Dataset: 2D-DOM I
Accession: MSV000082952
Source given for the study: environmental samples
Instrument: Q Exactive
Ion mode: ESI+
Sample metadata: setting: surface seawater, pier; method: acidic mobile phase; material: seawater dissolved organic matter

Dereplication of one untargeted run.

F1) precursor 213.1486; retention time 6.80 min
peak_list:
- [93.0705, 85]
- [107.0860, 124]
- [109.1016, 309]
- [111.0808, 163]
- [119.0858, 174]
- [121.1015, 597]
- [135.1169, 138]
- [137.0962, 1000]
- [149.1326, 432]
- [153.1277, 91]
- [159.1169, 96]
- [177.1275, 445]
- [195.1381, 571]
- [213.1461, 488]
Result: C12H21O3+; most likely C12H20O3 as [M+H]+. No structure assigned.
Peaks:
  93.0705: C7H9+ (loss of C5H12O3)
  107.0860: C8H11+ (loss of C4H10O3)
  109.1016: C8H13+ (loss of C4H8O3)
  111.0808: C7H11O+ (loss of C5H10O2)
  119.0858: C9H11+ (loss of C3H10O3)
  121.1015: C9H13+ (loss of C3H8O3)
  135.1169: C10H15+ (loss of C2H6O3)
  137.0962: C9H13O+ (loss of C3H8O2)
  149.1326: C11H17+ (loss of CH2O2 + H2O)
  153.1277: C10H17O+ (loss of C2H4O2)
  159.1169: C12H15+ (loss of 3 H2O)
  177.1275: C12H17O+ (loss of 2 H2O)
  195.1381: C12H19O2+ (loss of H2O)

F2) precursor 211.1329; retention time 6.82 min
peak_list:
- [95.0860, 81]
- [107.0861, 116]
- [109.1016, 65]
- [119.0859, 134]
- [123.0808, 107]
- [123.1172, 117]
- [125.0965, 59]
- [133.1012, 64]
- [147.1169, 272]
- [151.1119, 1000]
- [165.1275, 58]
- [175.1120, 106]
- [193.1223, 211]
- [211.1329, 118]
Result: C12H19O3+; most likely C12H18O3 as [M+H]+. No structure assigned.
Peaks:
  95.0860: C7H11+ (loss of C5H8O3)
  107.0861: C8H11+ (loss of C4H8O3)
  109.1016: C8H13+ (loss of C4H6O3)
  119.0859: C9H11+ (loss of C3H8O3)
  123.0808: C8H11O+ (loss of C4H8O2)
  123.1172: C9H15+ (loss of C3H4O3)
  125.0965: C8H13O+ (loss of C4H6O2)
  133.1012: C10H13+ (loss of C2H6O3)
  147.1169: C11H15+ (loss of CH2O2 + H2O)
  151.1119: C10H15O+ (loss of C2H4O2)
  165.1275: C11H17O+ (loss of CH2O2)
  175.1120: C12H15O+ (loss of 2 H2O)
  193.1223: C12H17O2+ (loss of H2O)
  211.1329: C12H19O3+ precursor

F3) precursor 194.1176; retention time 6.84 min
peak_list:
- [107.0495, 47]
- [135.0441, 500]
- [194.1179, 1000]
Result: The ion is C11H16NO2+.
Peaks:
  107.0495: C7H7O+ (loss of C4H9NO)
  135.0441: C8H7O2+ (loss of C3H9N)
  194.1179: C11H16NO2+ precursor

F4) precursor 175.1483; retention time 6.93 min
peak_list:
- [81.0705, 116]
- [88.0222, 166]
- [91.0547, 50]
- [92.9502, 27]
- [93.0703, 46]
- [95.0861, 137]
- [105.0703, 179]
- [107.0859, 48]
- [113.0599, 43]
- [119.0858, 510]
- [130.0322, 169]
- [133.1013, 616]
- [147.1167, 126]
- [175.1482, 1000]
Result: The ion is C13H19+.
Peaks:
  81.0705: C6H9+ (loss of C7H10)
  91.0547: C7H7+ (loss of C6H12)
  93.0703: C7H9+ (loss of C6H10)
  95.0861: C7H11+ (loss of C6H8)
  105.0703: C8H9+ (loss of C5H10)
  107.0859: C8H11+ (loss of C5H8)
  119.0858: C9H11+ (loss of C4H8)
  133.1013: C10H13+ (loss of C3H6)
  147.1167: C11H15+ (loss of C2H4)
  175.1482: C13H19+ precursor

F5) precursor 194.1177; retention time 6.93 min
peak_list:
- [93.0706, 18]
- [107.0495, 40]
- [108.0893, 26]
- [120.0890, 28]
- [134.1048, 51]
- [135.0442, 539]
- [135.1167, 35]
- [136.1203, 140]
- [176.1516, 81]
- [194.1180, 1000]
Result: The ion is C11H16NO2+.
Peaks:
  107.0495: C7H7O+ (loss of C4H9NO)
  135.0442: C8H7O2+ (loss of C3H9N)
  135.1167: C10H15+ (loss of CHNO2)
  194.1180: C11H16NO2+ precursor

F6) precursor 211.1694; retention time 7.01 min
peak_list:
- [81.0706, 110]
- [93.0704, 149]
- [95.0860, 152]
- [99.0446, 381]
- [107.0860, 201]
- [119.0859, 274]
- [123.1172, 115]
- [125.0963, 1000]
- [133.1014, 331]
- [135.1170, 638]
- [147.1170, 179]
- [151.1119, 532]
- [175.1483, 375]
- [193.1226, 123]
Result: C13H23O2+; most likely C13H22O2 as [M+H]+. No structure assigned.
Peaks:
  81.0706: C6H9+ (loss of C7H14O2)
  93.0704: C7H9+ (loss of C6H14O2)
  95.0860: C7H11+ (loss of C6H12O2)
  99.0446: C5H7O2+ (loss of C8H16)
  107.0860: C8H11+ (loss of C5H12O2)
  123.1172: C9H15+ (loss of C4H8O2)
  125.0963: C8H13O+ (loss of C5H10O)
  133.1014: C10H13+ (loss of C3H10O2)
  135.1170: C10H15+ (loss of C3H8O2)
  147.1170: C11H15+ (loss of C2H8O2)
  151.1119: C10H15O+ (loss of C3H8O)
  175.1483: C13H19+ (loss of 2 H2O)

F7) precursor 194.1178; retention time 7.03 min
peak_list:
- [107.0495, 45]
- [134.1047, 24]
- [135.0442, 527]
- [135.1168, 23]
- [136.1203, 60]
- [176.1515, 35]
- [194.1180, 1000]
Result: The ion is C11H16NO2+.
Peaks:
  107.0495: C7H7O+ (loss of C4H9NO)
  135.0442: C8H7O2+ (loss of C3H9N)
  135.1168: C10H15+ (loss of CHNO2)
  194.1180: C11H16NO2+ precursor

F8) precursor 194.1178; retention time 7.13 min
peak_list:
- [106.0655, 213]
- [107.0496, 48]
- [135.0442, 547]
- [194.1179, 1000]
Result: The ion is C11H16NO2+.
Possible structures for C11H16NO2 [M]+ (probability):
  (4-carboxyphenyl)methyl-trimethylazanium, C[N+](C)(C)Cc1ccc(C(=O)O)cc1, p=0.15
  C[N+](C)(C)CC(=O)c1ccc(O)cc1 (in silico), p=0.07
  something else, p=0.78
Peaks:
  106.0655: C7H8N+ (loss of C4H8O2)
  107.0496: C7H7O+ (loss of C4H9NO)
  135.0442: C8H7O2+ (loss of C3H9N)
  194.1179: C11H16NO2+ precursor

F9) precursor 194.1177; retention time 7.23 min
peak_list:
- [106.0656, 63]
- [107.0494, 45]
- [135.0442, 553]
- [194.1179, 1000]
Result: The ion is C11H16NO2+.
Possible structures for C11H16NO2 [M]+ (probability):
  (4-carboxyphenyl)methyl-trimethylazanium, C[N+](C)(C)Cc1ccc(C(=O)O)cc1, p=0.15
  C[N+](C)(C)CC(=O)c1ccc(O)cc1 (in silico), p=0.07
  something else, p=0.78
Peaks:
  106.0656: C7H8N+ (loss of C4H8O2)
  107.0494: C7H7O+ (loss of C4H9NO)
  135.0442: C8H7O2+ (loss of C3H9N)
  194.1179: C11H16NO2+ precursor

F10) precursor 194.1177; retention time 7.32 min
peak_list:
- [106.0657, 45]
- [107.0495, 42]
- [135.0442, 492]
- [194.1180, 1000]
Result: The ion is C11H16NO2+.
Peaks:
  106.0657: C7H8N+ (loss of C4H8O2)
  107.0495: C7H7O+ (loss of C4H9NO)
  135.0442: C8H7O2+ (loss of C3H9N)
  194.1180: C11H16NO2+ precursor

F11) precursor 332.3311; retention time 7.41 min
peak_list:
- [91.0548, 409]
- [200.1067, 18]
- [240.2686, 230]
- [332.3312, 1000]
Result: The ion is C23H42N+. Likely class: Benzene and substituted derivatives.
Peaks:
  91.0548: C7H7+
  240.2686: C16H34N+ (loss of C7H8)
  332.3312: C23H42N+ precursor

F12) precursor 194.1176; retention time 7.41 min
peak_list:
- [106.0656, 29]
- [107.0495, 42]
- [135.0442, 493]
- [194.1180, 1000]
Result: The ion is C11H16NO2+.
Peaks:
  106.0656: C7H8N+ (loss of C4H8O2)
  107.0495: C7H7O+ (loss of C4H9NO)
  135.0442: C8H7O2+ (loss of C3H9N)
  194.1180: C11H16NO2+ precursor

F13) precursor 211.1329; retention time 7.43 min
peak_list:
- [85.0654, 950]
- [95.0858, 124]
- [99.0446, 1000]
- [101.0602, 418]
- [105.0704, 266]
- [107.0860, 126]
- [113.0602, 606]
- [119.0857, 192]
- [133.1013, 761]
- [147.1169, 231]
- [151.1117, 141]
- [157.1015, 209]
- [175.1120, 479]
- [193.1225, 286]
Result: The ion is C12H19O3+.
Peaks:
  85.0654: C5H9O+ (loss of C7H10O2)
  95.0858: C7H11+ (loss of C5H8O3)
  99.0446: C5H7O2+ (loss of C7H12O)
  101.0602: C5H9O2+ (loss of C7H10O)
  105.0704: C8H9+ (loss of C4H10O3)
  107.0860: C8H11+ (loss of C4H8O3)
  113.0602: C6H9O2+ (loss of C6H10O)
  119.0857: C9H11+ (loss of C3H8O3)
  133.1013: C10H13+ (loss of C2H6O3)
  147.1169: C11H15+ (loss of CH2O2 + H2O)
  151.1117: C10H15O+ (loss of C2H4O2)
  157.1015: C12H13+ (loss of 3 H2O)
  175.1120: C12H15O+ (loss of 2 H2O)
  193.1225: C12H17O2+ (loss of H2O)

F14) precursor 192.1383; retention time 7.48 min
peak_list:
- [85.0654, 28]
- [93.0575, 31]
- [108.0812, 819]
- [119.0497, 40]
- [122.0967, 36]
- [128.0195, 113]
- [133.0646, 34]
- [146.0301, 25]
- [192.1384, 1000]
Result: C12H18NO+; most likely C12H17NO as [M+H]+. No structure assigned. Likely class: Benzene and substituted derivatives.
Possible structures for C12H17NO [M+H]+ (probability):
  N-(4-methylphenyl)pentanamide, CCCCC(=O)Nc1ccc(C)cc1, p=0.22
  3-methyl-N-(4-methylphenyl)butanamide, Cc1ccc(NC(=O)CC(C)C)cc1, p=0.15
  something else, p=0.63
Peaks:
  108.0812: C7H10N+ (loss of C5H8O)
  119.0497: C8H7O+ (loss of C4H11N)
  122.0967: C8H12N+ (loss of C4H6O)
  133.0646: C9H9O+ (loss of C3H9N)
  192.1384: C12H18NO+ precursor

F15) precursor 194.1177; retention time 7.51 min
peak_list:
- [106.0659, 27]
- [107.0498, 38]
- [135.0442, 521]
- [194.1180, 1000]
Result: The ion is C11H16NO2+.
Peaks:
  106.0659: C7H8N+ (loss of C4H8O2)
  107.0498: C7H7O+ (loss of C4H9NO)
  135.0442: C8H7O2+ (loss of C3H9N)
  194.1180: C11H16NO2+ precursor

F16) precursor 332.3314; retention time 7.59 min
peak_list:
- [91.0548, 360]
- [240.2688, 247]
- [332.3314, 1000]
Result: The ion is C23H42N+. Likely class: Benzene and substituted derivatives.
Peaks:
  91.0548: C7H7+
  240.2688: C16H34N+ (loss of C7H8)
  332.3314: C23H42N+ precursor

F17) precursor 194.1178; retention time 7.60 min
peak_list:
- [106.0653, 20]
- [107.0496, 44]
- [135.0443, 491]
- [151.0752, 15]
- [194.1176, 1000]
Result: The ion is C11H16NO2+.
Peaks:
  107.0496: C7H7O+ (loss of C4H9NO)
  135.0443: C8H7O2+ (loss of C3H9N)
  194.1176: C11H16NO2+ precursor

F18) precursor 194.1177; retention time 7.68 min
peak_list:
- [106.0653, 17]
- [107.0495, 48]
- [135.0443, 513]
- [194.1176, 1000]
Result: The ion is C11H16NO2+.
Peaks:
  107.0495: C7H7O+ (loss of C4H9NO)
  135.0443: C8H7O2+ (loss of C3H9N)
  194.1176: C11H16NO2+ precursor

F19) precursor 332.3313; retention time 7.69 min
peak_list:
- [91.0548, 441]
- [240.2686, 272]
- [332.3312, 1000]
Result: The ion is C23H42N+. Likely class: Benzene and substituted derivatives.
Peaks:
  91.0548: C7H7+
  240.2686: C16H34N+ (loss of C7H8)
  332.3312: C23H42N+ precursor

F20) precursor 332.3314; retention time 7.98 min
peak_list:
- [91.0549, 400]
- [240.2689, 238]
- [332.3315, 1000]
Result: [M]+ of C23H42N: Benzyl-dimethyl-tetradecylammonium, CCCCCCCCCCCCCC[N+](C)(C)Cc1ccccc1, or an isomer much like it. Likely class: Benzene and substituted derivatives.
Possible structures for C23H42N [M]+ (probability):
  Benzyl-dimethyl-tetradecylammonium, CCCCCCCCCCCCCC[N+](C)(C)Cc1ccccc1, p=0.48
  something else, p=0.52
Peaks:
  91.0549: C7H7+
  240.2689: C16H34N+ (loss of C7H8)
  332.3315: C23H42N+ precursor

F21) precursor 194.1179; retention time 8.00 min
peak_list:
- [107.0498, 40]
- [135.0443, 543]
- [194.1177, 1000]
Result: The ion is C11H16NO2+.
Peaks:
  107.0498: C7H7O+ (loss of C4H9NO)
  135.0443: C8H7O2+ (loss of C3H9N)
  194.1177: C11H16NO2+ precursor

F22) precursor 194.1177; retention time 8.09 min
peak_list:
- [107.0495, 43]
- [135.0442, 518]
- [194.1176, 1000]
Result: The ion is C11H16NO2+.
Peaks:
  107.0495: C7H7O+ (loss of C4H9NO)
  135.0442: C8H7O2+ (loss of C3H9N)
  194.1176: C11H16NO2+ precursor

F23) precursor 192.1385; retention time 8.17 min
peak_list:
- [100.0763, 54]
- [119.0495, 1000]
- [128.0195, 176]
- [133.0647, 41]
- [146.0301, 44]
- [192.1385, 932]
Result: The ion is C12H18NO+. Likely class: Benzene and substituted derivatives.
Peaks:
  100.0763: C5H10NO+ (loss of C7H8)
  119.0495: C8H7O+ (loss of C4H11N)
  133.0647: C9H9O+ (loss of C3H9N)
  192.1385: C12H18NO+ precursor

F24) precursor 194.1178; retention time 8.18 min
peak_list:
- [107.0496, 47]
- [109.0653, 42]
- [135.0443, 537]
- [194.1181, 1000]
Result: The ion is C11H16NO2+.
Peaks:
  107.0496: C7H7O+ (loss of C4H9NO)
  109.0653: C7H9O+ (loss of C4H7NO)
  135.0443: C8H7O2+ (loss of C3H9N)
  194.1181: C11H16NO2+ precursor

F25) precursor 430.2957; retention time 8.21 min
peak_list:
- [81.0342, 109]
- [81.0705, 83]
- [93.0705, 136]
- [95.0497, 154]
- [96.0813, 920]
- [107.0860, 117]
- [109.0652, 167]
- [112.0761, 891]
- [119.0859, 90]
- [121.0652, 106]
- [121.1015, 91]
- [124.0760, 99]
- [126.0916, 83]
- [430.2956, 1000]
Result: The ion is C26H40NO4+.
Peaks:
  81.0342: C5H5O+
  81.0705: C6H9+
  93.0705: C7H9+
  95.0497: C6H7O+
  96.0813: C6H10N+
  107.0860: C8H11+
  109.0652: C7H9O+
  112.0761: C6H10NO+
  119.0859: C9H11+
  121.0652: C8H9O+
  121.1015: C9H13+
  124.0760: C7H10NO+
  126.0916: C7H12NO+
  430.2956: C26H40NO4+ precursor

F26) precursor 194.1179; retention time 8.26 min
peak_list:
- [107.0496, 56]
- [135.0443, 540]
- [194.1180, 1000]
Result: The ion is C11H16NO2+.
Peaks:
  107.0496: C7H7O+ (loss of C4H9NO)
  135.0443: C8H7O2+ (loss of C3H9N)
  194.1180: C11H16NO2+ precursor

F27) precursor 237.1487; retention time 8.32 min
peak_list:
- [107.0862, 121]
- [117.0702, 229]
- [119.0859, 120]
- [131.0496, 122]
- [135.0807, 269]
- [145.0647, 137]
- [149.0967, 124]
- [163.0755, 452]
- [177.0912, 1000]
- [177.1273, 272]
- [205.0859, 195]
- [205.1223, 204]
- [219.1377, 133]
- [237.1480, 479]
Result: The ion is C14H21O3+.
Peaks:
  107.0862: C8H11+ (loss of C6H10O3)
  117.0702: C9H9+ (loss of C5H12O3)
  119.0859: C9H11+ (loss of C5H10O3)
  135.0807: C9H11O+ (loss of C5H10O2)
  149.0967: C10H13O+ (loss of C4H8O2)
  163.0755: C10H11O2+ (loss of C4H10O)
  177.0912: C11H13O2+ (loss of C3H8O)
  177.1273: C12H17O+ (loss of C2H4O2)
  205.1223: C13H17O2+ (loss of CH4O)
  219.1377: C14H19O2+ (loss of H2O)
  237.1480: C14H21O3+ precursor

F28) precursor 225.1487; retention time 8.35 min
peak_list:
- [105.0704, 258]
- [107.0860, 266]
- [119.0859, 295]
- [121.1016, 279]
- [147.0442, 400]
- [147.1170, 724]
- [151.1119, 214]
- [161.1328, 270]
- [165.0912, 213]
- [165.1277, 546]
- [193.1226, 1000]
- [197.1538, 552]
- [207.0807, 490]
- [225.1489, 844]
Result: The ion is C13H21O3+.
Peaks:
  105.0704: C8H9+ (loss of C5H12O3)
  107.0860: C8H11+ (loss of C5H10O3)
  119.0859: C9H11+ (loss of C4H10O3)
  121.1016: C9H13+ (loss of C4H8O3)
  147.1170: C11H15+ (loss of C2H6O3)
  151.1119: C10H15O+ (loss of C3H6O2)
  161.1328: C12H17+ (loss of CH2O2 + H2O)
  165.0912: C10H13O2+ (loss of C3H8O)
  165.1277: C11H17O+ (loss of C2H4O2)
  193.1226: C12H17O2+ (loss of CH4O)
  197.1538: C12H21O2+ (loss of CO)
  225.1489: C13H21O3+ precursor

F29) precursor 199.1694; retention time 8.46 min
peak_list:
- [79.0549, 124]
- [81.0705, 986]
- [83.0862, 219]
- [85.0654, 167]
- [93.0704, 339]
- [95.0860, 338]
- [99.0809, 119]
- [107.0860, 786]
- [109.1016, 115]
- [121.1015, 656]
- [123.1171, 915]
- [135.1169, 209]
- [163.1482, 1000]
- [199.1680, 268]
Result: The ion is C12H23O2+.
Peaks:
  79.0549: C6H7+ (loss of C6H16O2)
  81.0705: C6H9+ (loss of C6H14O2)
  83.0862: C6H11+ (loss of C6H12O2)
  85.0654: C5H9O+ (loss of C7H14O)
  93.0704: C7H9+ (loss of C5H14O2)
  95.0860: C7H11+ (loss of C5H12O2)
  99.0809: C6H11O+ (loss of C6H12O)
  107.0860: C8H11+ (loss of C4H12O2)
  109.1016: C8H13+ (loss of C4H10O2)
  121.1015: C9H13+ (loss of C3H10O2)
  123.1171: C9H15+ (loss of C3H8O2)
  135.1169: C10H15+ (loss of C2H8O2)
  163.1482: C12H19+ (loss of 2 H2O)
  199.1680: C12H23O2+ precursor

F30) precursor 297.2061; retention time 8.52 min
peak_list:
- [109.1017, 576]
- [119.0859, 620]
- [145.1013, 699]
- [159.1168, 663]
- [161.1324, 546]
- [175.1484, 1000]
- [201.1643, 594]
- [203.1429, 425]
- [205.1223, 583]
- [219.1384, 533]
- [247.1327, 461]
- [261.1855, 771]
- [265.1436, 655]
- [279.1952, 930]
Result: The ion is best explained as C17H29O4+.
Peaks:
  109.1017: C8H13+ (loss of C9H16O4)
  119.0859: C9H11+ (loss of C8H18O4)
  145.1013: C11H13+ (loss of C6H16O4)
  159.1168: C12H15+ (loss of C5H14O4)
  161.1324: C12H17+ (loss of C5H12O4)
  175.1484: C13H19+ (loss of C4H10O4)
  201.1643: C15H21+ (loss of C2H8O4)
  203.1429: C14H19O+ (loss of C3H10O3)
  219.1384: C14H19O2+ (loss of C3H10O2)
  261.1855: C17H25O2+ (loss of 2 H2O)
  279.1952: C17H27O3+ (loss of H2O)

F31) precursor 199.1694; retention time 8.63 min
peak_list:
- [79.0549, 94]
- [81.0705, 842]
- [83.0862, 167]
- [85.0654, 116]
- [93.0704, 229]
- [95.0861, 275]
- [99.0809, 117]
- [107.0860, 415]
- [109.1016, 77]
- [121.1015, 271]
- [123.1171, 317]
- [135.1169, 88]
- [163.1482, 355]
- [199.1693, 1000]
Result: The ion is C12H23O2+.
Peaks:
  79.0549: C6H7+ (loss of C6H16O2)
  81.0705: C6H9+ (loss of C6H14O2)
  83.0862: C6H11+ (loss of C6H12O2)
  85.0654: C5H9O+ (loss of C7H14O)
  93.0704: C7H9+ (loss of C5H14O2)
  95.0861: C7H11+ (loss of C5H12O2)
  99.0809: C6H11O+ (loss of C6H12O)
  107.0860: C8H11+ (loss of C4H12O2)
  109.1016: C8H13+ (loss of C4H10O2)
  121.1015: C9H13+ (loss of C3H10O2)
  123.1171: C9H15+ (loss of C3H8O2)
  135.1169: C10H15+ (loss of C2H8O2)
  163.1482: C12H19+ (loss of 2 H2O)
  199.1693: C12H23O2+ precursor

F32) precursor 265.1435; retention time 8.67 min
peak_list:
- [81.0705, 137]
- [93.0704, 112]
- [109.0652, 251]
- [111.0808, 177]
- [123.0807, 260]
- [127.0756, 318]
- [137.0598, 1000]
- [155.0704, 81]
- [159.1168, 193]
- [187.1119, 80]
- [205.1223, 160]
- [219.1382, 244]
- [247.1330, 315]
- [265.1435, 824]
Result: The ion is C15H21O4+.
Peaks:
  81.0705: C6H9+ (loss of C9H12O4)
  93.0704: C7H9+ (loss of C8H12O4)
  109.0652: C7H9O+ (loss of C8H12O3)
  111.0808: C7H11O+ (loss of C8H10O3)
  123.0807: C8H11O+ (loss of C7H10O3)
  127.0756: C7H11O2+ (loss of C8H10O2)
  137.0598: C8H9O2+ (loss of C7H12O2)
  155.0704: C8H11O3+ (loss of C7H10O)
  159.1168: C12H15+ (loss of C3H6O4)
  187.1119: C13H15O+ (loss of C2H6O3)
  205.1223: C13H17O2+ (loss of C2H4O2)
  219.1382: C14H19O2+ (loss of CH2O2)
  247.1330: C15H19O3+ (loss of H2O)
  265.1435: C15H21O4+ precursor

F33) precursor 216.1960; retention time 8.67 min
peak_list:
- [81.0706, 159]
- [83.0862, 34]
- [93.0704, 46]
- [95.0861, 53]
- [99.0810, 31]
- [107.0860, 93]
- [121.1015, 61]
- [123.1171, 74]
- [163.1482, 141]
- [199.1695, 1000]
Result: The ion is C12H26NO2+. Likely class: Organooxygen compounds.
Peaks:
  81.0706: C6H9+ (loss of C6H17NO2)
  93.0704: C7H9+ (loss of C5H17NO2)
  95.0861: C7H11+ (loss of C5H15NO2)
  107.0860: C8H11+ (loss of C4H15NO2)
  121.1015: C9H13+ (loss of C3H13NO2)
  123.1171: C9H15+ (loss of C3H11NO2)
  163.1482: C12H19+ (loss of 2 H2O + NH3)
  199.1695: C12H23O2+ (loss of NH3)
